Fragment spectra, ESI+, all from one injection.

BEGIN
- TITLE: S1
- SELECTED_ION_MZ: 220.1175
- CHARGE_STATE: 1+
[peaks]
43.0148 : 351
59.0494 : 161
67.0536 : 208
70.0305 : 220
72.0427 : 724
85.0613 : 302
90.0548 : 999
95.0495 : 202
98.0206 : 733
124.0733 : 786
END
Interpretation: Fragments: 90.0548 C3H8NO2+, 67.0536 C5H7+. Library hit: pantothenic acid; C9H17NO5; [M+H]+; CC(C)(CO)C(O)C(=O)NCCC(=O)O. RT = 267 s

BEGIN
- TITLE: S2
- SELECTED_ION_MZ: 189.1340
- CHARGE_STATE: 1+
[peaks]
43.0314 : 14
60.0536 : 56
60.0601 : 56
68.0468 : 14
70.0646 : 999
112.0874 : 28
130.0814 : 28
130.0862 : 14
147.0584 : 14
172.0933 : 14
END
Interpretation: C7H17N4O2+; most likely C7H16N4O2 as [M+H]+. No structure assigned. Likely class: Carboxylic acids and derivatives. (p = 0.99). RT = 262 s.
Structure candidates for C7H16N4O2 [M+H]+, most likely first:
Arginine methyl ester, COC(=O)C(N)CCCN=C(N)N, p=13%
none of these, p=87%

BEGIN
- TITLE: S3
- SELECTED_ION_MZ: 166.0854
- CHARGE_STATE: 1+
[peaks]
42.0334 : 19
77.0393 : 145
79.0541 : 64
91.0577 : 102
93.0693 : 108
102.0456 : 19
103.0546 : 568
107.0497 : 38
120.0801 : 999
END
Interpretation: Neutral losses: CH2O2 (formic acid (or H2O + CO)) to 120.0801. Marker ions: 120.0801 phenylalanine immonium, 77.0393 phenyl. Putatively Phenylalanine (C9H11NO2, [M+H]+): c1cccc(CC(N)C(=O)O)c1. RT = 266 s

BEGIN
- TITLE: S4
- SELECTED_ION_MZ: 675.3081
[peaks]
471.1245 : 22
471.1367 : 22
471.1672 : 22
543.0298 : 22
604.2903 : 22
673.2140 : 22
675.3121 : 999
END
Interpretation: Unknown. RT = 250 s

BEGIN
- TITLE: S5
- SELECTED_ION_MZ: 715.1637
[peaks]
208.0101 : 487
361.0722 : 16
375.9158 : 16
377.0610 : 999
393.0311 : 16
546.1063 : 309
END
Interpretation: No confident match or formula. RT = 265 s

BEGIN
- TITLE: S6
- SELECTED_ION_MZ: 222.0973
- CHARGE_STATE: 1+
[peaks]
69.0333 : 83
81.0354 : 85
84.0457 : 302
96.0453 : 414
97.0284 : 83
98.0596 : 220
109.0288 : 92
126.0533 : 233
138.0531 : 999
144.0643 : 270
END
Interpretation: Peaks explained: 144.0643 C6H10NO3+, 96.0453 C5H6NO+, 84.0457 C4H6NO+. The ion is C8H16NO6+. Likely class: Organooxygen compounds. (p = 1.00). RT = 248 s

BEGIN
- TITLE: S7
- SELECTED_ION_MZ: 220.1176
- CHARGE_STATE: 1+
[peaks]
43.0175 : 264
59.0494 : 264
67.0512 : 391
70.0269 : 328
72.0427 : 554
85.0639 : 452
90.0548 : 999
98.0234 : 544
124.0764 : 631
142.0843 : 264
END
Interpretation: Main product ions: 124.0764 C7H10NO+, 98.0234 C4H4NO2+, 90.0548 C3H8NO2+, 85.0639 C5H9O+. Neutral formula C9H17NO5 ([M+H]+); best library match pantothenic acid, SMILES CC(C)(CO)C(O)C(=O)NCCC(=O)O. RT = 266 s

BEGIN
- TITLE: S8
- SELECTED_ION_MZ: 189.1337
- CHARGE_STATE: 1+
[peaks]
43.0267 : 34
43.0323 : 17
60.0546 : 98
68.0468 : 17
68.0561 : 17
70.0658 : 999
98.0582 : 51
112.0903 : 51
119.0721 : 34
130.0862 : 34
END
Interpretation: The ion is C7H17N4O2+. Likely class: Carboxylic acids and derivatives. (p = 1.00). RT = 264 s

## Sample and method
Organism or sample type: Homo sapiens
MS platform: ABI Sciex 6600 TripleTOF
Material: Cultured cells
Genotype: circLARP2 knockout
Strain: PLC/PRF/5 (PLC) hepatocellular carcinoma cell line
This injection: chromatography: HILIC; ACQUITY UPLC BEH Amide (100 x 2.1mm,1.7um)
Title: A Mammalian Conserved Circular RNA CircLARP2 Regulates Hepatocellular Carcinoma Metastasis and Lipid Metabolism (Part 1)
